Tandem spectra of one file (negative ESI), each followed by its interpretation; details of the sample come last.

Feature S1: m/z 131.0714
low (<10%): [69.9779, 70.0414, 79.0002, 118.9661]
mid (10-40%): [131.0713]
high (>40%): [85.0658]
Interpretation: The ion is C6H11O3-. Estimated probability 1.00.
Peak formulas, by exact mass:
  m/z 85.0658 C5H9O- (CH2O2 lost)
  m/z 131.0713 C6H11O3- (precursor)

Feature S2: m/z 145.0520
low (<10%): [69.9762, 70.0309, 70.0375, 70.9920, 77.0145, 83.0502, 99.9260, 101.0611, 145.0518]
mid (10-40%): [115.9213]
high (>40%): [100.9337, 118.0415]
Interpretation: Not annotated.

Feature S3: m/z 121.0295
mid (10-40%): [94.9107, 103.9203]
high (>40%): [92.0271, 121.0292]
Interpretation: C7H5O2-; most likely C7H6O2 as [M-H]-. No structure assigned. Estimated probability 0.98.
Chance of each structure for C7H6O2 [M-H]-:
  4-hydroxybenzaldehyde, O=Cc1ccc(O)cc1, p=0.30
  2-Hydroxybenzaldehyde, O=Cc1ccccc1O, p=0.10
  3-Hydroxybenzaldehyde, O=Cc1cccc(O)c1, p=0.04
  none of these, p=0.56
Peak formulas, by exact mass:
  m/z 92.0271 C6H4O-•
  m/z 121.0292 C7H5O2- (precursor)

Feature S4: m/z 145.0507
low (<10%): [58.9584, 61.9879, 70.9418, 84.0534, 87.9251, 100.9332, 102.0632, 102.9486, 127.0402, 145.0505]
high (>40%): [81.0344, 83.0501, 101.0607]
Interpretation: The ion is C6H9O4-. Likely class: Fatty Acyls. Estimated probability 1.00.
Peak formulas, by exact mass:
  m/z 81.0344 C5H5O- (CH2O2 + H2O lost)
  m/z 83.0501 C5H7O- (CH2O3 lost)
  m/z 101.0607 C5H9O2- (CO2 lost)
  m/z 145.0505 C6H9O4- (precursor)

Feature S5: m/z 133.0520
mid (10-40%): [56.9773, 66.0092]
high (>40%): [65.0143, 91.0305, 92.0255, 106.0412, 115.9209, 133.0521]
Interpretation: The ion is C6H5N4-. Estimated probability 1.00.
Peak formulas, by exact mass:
  m/z 65.0143 C3HN2- (C3H4N2 lost)
  m/z 91.0305 C5H3N2- (CH2N2 lost)
  m/z 92.0255 C4H2N3- (C2H3N lost)
  m/z 106.0412 C5H4N3- (HCN lost)
  m/z 133.0521 C6H5N4- (precursor)

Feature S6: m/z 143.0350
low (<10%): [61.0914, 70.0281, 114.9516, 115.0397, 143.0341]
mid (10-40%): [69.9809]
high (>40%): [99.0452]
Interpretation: C6H7O4-; most likely C6H8O4 as [M-H]-. No structure assigned. Estimated probability 0.99.
Chance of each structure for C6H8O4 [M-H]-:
  Lactide, CC1OC(=O)C(C)OC1=O, p=0.30
  1,1-Cyclobutanedicarboxylic acid, O=C(O)C1(C(=O)O)CCC1, p=0.06
  3-Methylglutaconic acid, CC(=CC(=O)O)CC(=O)O, p=0.05
  none of these, p=0.59
Peak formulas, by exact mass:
  m/z 99.0452 C5H7O2- (CO2 lost)
  m/z 115.0397 C5H7O3- (CO lost)
  m/z 143.0341 C6H7O4- (precursor)

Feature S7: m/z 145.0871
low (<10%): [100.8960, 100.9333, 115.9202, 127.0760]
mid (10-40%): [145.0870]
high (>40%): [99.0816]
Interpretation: The ion is C7H13O3-. Estimated probability 1.00.
Peak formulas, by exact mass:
  m/z 99.0816 C6H11O- (CH2O2 lost)
  m/z 145.0870 C7H13O3- (precursor)

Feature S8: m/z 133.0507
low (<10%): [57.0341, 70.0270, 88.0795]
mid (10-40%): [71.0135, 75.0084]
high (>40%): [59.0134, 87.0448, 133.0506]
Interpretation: The ion is C5H9O4-. Estimated probability 1.00.
Peak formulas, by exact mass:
  m/z 57.0341 C3H5O- (C2H4O3 lost)
  m/z 59.0134 C2H3O2- (C3H6O2 lost)
  m/z 71.0135 C3H3O2- (C2H6O2 lost)
  m/z 75.0084 C2H3O3- (C3H6O lost)
  m/z 87.0448 C4H7O2- (CH2O2 lost)
  m/z 133.0506 C5H9O4- (precursor)

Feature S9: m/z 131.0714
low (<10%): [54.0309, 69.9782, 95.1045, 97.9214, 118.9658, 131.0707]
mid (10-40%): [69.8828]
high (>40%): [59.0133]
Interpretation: The ion is C6H11O3-. Estimated probability 1.00.
Peak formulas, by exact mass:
  m/z 59.0133 C2H3O2- (C4H8O lost)
  m/z 131.0707 C6H11O3- (precursor)

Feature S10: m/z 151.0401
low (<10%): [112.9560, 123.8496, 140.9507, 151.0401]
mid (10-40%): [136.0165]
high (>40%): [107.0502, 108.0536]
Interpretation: C8H7O3-; most likely C8H8O3 as [M-H]-. No structure assigned. Estimated probability 0.99.
Chance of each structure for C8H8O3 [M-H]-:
  4-hydroxyphenylacetic acid, O=C(O)Cc1ccc(O)cc1, p=0.34
  Mandelic acid, O=C(O)C(O)c1ccccc1, p=0.03
  none of these, p=0.63
Peak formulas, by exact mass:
  m/z 107.0502 C7H7O- (CO2 lost)
  m/z 136.0165 C7H4O3-•
  m/z 151.0401 C8H7O3- (precursor)

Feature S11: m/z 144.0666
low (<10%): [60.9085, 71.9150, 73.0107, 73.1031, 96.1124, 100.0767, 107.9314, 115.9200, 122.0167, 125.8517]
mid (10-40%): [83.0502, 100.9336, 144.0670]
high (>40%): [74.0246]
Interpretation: C6H10NO3-; most likely C6H11NO3 as [M-H]-. No structure assigned. Estimated probability 0.97.
Chance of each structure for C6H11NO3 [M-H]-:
  2-amino-3-hydroxy-4-methylpent-4-enoic acid, C=C(C)C(O)C(N)C(=O)O, p=0.06
  N-butyrylglycine, CCCC(=O)NCC(=O)O, p=0.06
  N-Isobutyrylglycine, CC(C)C(=O)NCC(=O)O, p=0.06
  5-oxo-norleucine, CC(=O)CCC(N)C(=O)O, p=0.03
  none of these, p=0.79
Peak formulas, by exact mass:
  m/z 74.0246 C2H4NO2- (C4H6O lost)
  m/z 83.0502 C5H7O- (CH3NO2 lost)
  m/z 100.0767 C5H10NO- (CO2 lost)
  m/z 144.0670 C6H10NO3- (precursor)

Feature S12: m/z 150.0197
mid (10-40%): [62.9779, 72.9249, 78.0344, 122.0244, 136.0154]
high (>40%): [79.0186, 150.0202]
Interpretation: C7H4NO3-; most likely C7H5NO3 as [M-H]-. No structure assigned. Estimated probability 0.96.
Chance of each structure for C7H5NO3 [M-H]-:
  5-hydroxy-5H-furo[3,4-b]pyridin-7-one, O=C1OC(O)c2cccnc21, p=0.10
  O=C1CC2=C(C1)C(=O)NC2=O (in silico), p=0.07
  O=C1N=C(O)C2=C1C(O)C=C2 (in silico), p=0.05
  none of these, p=0.78
Peak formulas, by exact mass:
  m/z 78.0344 C5H4N- (C2O3 lost)
  m/z 79.0186 C5H3O- (C2HNO2 lost)
  m/z 122.0244 C6H4NO2- (CO lost)
  m/z 150.0202 C7H4NO3- (precursor)

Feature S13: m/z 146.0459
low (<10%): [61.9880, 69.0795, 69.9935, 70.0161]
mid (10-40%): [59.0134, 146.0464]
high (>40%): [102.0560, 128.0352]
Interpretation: C5H9NO4, seen as [M-H]-; assigned to glutamic acid, NC(CCC(=O)O)C(=O)O. Estimated probability 0.95.
Chance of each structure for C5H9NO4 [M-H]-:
  glutamic acid, NC(CCC(=O)O)C(=O)O, p=0.95
  none of these, p=0.05
Peak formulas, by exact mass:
  m/z 59.0134 C2H3O2- acetate or sugar cross-ring ion
  m/z 102.0560 C4H8NO2- (CO2 lost)
  m/z 128.0352 C5H6NO3- (H2O lost)
  m/z 146.0464 C5H8NO4- (precursor)

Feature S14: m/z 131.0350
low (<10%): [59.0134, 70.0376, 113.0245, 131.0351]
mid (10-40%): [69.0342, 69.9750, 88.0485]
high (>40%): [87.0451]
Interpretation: C5H7O4-; most likely C5H8O4 as [M-H]-. No structure assigned. Likely class: Fatty Acyls. Estimated probability 0.96.
Chance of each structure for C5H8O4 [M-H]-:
  Methylsuccinic acid, CC(CC(=O)O)C(=O)O, p=0.32
  Glutaric acid, O=C(O)CCCC(=O)O, p=0.16
  none of these, p=0.52
Peak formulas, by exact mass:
  m/z 69.0342 C4H5O- (CH2O3 lost)
  m/z 87.0451 C4H7O2- (CO2 lost)
  m/z 131.0351 C5H7O4- (precursor)

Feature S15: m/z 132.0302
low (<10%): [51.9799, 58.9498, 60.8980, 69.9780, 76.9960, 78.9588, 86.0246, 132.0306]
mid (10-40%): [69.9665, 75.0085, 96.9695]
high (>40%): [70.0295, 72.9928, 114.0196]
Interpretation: The ion is C4H6NO4-. Estimated probability 1.00.
Peak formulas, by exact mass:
  m/z 70.0295 C3H4NO- (CH2O3 lost)
  m/z 72.9928 C2HO3- (C2H5NO lost)
  m/z 75.0085 C2H3O3- (C2H3NO lost)
  m/z 86.0246 C3H4NO2- (CH2O2 lost)
  m/z 114.0196 C4H4NO3- (H2O lost)
  m/z 132.0306 C4H6NO4- (precursor)

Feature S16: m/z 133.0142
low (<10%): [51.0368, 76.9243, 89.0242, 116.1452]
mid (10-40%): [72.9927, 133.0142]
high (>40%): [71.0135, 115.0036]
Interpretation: The ion is C4H5O5-. Estimated probability 1.00.
Peak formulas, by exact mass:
  m/z 71.0135 C3H3O2- (CH2O3 lost)
  m/z 72.9927 C2HO3- (C2H4O2 lost)
  m/z 89.0242 C3H5O3- (CO2 lost)
  m/z 115.0036 C4H3O4- (H2O lost)
  m/z 133.0142 C4H5O5- (precursor)

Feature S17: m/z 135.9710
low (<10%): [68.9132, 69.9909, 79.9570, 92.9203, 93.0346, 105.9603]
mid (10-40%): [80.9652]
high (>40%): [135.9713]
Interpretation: C2H2NO4S-; most likely C2H3NO4S as [M-H]-. No structure assigned. Estimated probability 0.97.
Chance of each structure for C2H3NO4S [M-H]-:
  isocyanatomethanesulfonic acid, O=C=NCS(=O)(=O)O, p=0.22
  cyanomethyl hydrogen sulfate, N#CCOS(=O)(=O)O, p=0.04
  N=C(C=O)S(=O)(=O)O (in silico), p=0.03
  none of these, p=0.71
Peak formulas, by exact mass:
  m/z 80.9652 HO3S- (C2HNO lost)
  m/z 105.9603 CNO3S- (CH2O lost)
  m/z 135.9713 C2H2NO4S- (precursor)

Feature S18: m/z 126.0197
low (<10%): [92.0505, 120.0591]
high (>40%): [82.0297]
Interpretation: C5H4NO3-; most likely C5H5NO3 as [M-H]-. No structure assigned. Estimated probability 0.95.
Peak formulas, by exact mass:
  m/z 82.0297 C4H4NO- (CO2 lost)

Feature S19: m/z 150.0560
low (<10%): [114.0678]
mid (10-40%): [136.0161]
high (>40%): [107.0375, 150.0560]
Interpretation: C8H8NO2-; most likely C8H9NO2 as [M-H]-. No structure assigned. Estimated probability 0.99.
Chance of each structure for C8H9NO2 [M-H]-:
  Acetaminophen, CC(=O)Nc1ccc(O)cc1, p=0.48
  none of these, p=0.52
Peak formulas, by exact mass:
  m/z 107.0375 C6H5NO-•
  m/z 150.0560 C8H8NO2- (precursor)

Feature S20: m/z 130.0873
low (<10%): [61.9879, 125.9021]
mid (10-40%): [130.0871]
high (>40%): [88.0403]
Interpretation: C6H12NO2-; most likely C6H13NO2 as [M-H]-. No structure assigned. Estimated probability 0.94.
Peak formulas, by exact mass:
  m/z 88.0403 C3H6NO2- (C3H6 lost)
  m/z 130.0871 C6H12NO2- (precursor)

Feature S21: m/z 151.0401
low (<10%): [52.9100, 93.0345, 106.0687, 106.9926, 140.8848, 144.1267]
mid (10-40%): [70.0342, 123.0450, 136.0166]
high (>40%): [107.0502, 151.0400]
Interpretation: C8H7O3-; most likely C8H8O3 as [M-H]-. No structure assigned. Estimated probability 0.94.
Chance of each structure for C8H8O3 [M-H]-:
  4-hydroxyphenylacetic acid, O=C(O)Cc1ccc(O)cc1, p=0.19
  Mandelic acid, O=C(O)C(O)c1ccccc1, p=0.03
  none of these, p=0.78
Peak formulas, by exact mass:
  m/z 107.0502 C7H7O- (CO2 lost)
  m/z 123.0450 C7H7O2- (CO lost)
  m/z 136.0166 C7H4O3-•
  m/z 151.0400 C8H7O3- (precursor)

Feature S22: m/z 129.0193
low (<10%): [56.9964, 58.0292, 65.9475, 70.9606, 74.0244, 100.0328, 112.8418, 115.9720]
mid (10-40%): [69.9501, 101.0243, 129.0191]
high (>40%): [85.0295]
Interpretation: C5H5O4-; most likely C5H6O4 as [M-H]-. No structure assigned. Estimated probability 0.94.
Chance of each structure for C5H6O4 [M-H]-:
  Itaconic acid, C=C(CC(=O)O)C(=O)O, p=0.37
  O=C1CCC(C(=O)O)O1, p=0.07
  3-hydroxy-4-oxopent-2-enoic acid, CC(=O)C(O)=CC(=O)O, p=0.07
  none of these, p=0.49
Peak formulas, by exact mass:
  m/z 85.0295 C4H5O2- (CO2 lost)
  m/z 101.0243 C4H5O3- (CO lost)
  m/z 129.0191 C5H5O4- (precursor)

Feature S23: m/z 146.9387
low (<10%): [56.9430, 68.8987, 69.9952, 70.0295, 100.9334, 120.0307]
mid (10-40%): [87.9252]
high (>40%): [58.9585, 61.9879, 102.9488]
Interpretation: Unknown.

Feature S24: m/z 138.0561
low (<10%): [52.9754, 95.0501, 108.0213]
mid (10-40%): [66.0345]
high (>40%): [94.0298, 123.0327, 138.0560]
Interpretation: C7H8NO2-; most likely C7H9NO2 as [M-H]-. No structure assigned. Estimated probability 0.99.
Chance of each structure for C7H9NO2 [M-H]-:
  deferiprone, Cc1c(O)c(=O)ccn1C, p=0.34
  3-[hydroxy(methyl)amino]phenol, CN(O)c1cccc(O)c1, p=0.06
  N-(3-methoxyphenyl)hydroxylamine, COc1cccc(NO)c1, p=0.05
  none of these, p=0.55
Peak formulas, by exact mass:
  m/z 66.0345 C4H4N- (C3H4O2 lost)
  m/z 94.0298 C5H4NO- (C2H4O lost)
  m/z 123.0327 C6H5NO2-•
  m/z 138.0560 C7H8NO2- (precursor)

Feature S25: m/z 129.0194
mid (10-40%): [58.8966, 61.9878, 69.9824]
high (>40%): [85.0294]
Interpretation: The ion is C5H5O4-. Estimated probability 1.00.
Peak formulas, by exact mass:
  m/z 85.0294 C4H5O2- (CO2 lost)

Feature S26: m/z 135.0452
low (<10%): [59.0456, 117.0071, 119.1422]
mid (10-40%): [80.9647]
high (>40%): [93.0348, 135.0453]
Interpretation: C8H7O2-; most likely C8H8O2 as [M-H]-. No structure assigned. Estimated probability 0.98.
Chance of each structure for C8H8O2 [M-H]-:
  2'-Hydroxyacetophenone, CC(=O)c1ccccc1O, p=0.28
  3-Hydroxyacetophenone, CC(=O)c1cccc(O)c1, p=0.08
  4-Hydroxyacetophenone, CC(=O)c1ccc(O)cc1, p=0.05
  none of these, p=0.59
Peak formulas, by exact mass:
  m/z 93.0348 C6H5O- (C2H2O lost)
  m/z 135.0453 C8H7O2- (precursor)

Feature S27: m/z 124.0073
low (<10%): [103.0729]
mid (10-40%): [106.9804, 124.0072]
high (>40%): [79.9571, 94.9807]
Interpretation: C2H7NO3S, seen as [M-H]-; assigned to Taurine, NCCS(=O)(=O)O. Likely class: Organic sulfonic acids and derivatives. Estimated probability 0.92.
Chance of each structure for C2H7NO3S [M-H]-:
  Taurine, NCCS(=O)(=O)O, p=0.92
  none of these, p=0.08
Peak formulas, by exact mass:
  m/z 94.9807 CH3O3S- (CH3N lost)
  m/z 106.9804 C2H3O3S- (NH3 lost)
  m/z 124.0072 C2H6NO3S- (precursor)

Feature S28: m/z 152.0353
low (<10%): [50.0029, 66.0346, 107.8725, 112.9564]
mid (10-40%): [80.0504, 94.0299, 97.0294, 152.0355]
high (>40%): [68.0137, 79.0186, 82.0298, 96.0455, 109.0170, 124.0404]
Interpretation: C7H6NO3-; most likely C7H7NO3 as [M-H]-. No structure assigned. Estimated probability 0.96.
Peak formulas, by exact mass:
  m/z 50.0029 C3N- (C4H6O3 lost)
  m/z 66.0346 C4H4N- (C3H2O3 lost)
  m/z 68.0137 C3H2NO- (C4H4O2 lost)
  m/z 79.0186 C5H3O- (C2H3NO2 lost)
  m/z 80.0504 C5H6N- (C2O3 lost)
  m/z 82.0298 C4H4NO- (C3H2O2 lost)
  m/z 94.0299 C5H4NO- (C2H2O2 lost)
  m/z 96.0455 C5H6NO- (C2O2 lost)
  m/z 97.0294 C5H5O2- (C2HNO lost)
  m/z 109.0170 C5H3NO2-•
  m/z 124.0404 C6H6NO2- (CO lost)
  m/z 152.0355 C7H6NO3- (precursor)

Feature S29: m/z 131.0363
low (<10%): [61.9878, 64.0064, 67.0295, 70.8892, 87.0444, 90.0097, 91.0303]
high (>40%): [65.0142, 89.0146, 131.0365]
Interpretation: The ion is C6H3N4-. Likely class: Organonitrogen compounds. Estimated probability 1.00.
Peak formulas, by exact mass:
  m/z 65.0142 C3HN2- (C3H2N2 lost)
  m/z 90.0097 C4N3- (C2H3N lost)
  m/z 91.0303 C5H3N2- (CN2 lost)
  m/z 131.0365 C6H3N4- (precursor)

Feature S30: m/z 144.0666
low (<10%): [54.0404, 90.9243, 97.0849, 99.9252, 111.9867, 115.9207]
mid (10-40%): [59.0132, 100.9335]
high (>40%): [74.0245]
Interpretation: C6H10NO3-; most likely C6H11NO3 as [M-H]-. No structure assigned. Estimated probability 0.97.
Chance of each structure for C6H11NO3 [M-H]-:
  2-amino-3-hydroxy-4-methylpent-4-enoic acid, C=C(C)C(O)C(N)C(=O)O, p=0.06
  N-butyrylglycine, CCCC(=O)NCC(=O)O, p=0.06
  N-Isobutyrylglycine, CC(C)C(=O)NCC(=O)O, p=0.06
  5-oxo-norleucine, CC(=O)CCC(N)C(=O)O, p=0.03
  none of these, p=0.79
Peak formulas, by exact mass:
  m/z 59.0132 C2H3O2- (C4H7NO lost)
  m/z 74.0245 C2H4NO2- (C4H6O lost)
